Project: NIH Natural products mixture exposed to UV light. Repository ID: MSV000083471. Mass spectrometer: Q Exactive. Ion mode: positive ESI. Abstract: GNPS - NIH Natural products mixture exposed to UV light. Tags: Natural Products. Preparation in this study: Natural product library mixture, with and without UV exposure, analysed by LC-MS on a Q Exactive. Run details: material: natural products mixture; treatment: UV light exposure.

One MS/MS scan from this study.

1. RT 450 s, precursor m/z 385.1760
50-100%: m/z 329.149 [C18H21N2O4+ loss of C3H4O]
15-50%: m/z 273.087 [C14H13N2O4+]
0-15%: m/z 385.173 [precursor]; 308.124; 220.104; 135.055 [C7H7N2O+]; 116.053; 109.092; 107.060 [C6H7N2+]; 95.060 [C5H7N2+]
-> Best ion formula, uncertain: C21H25N2O5+. Confidence 0.77.
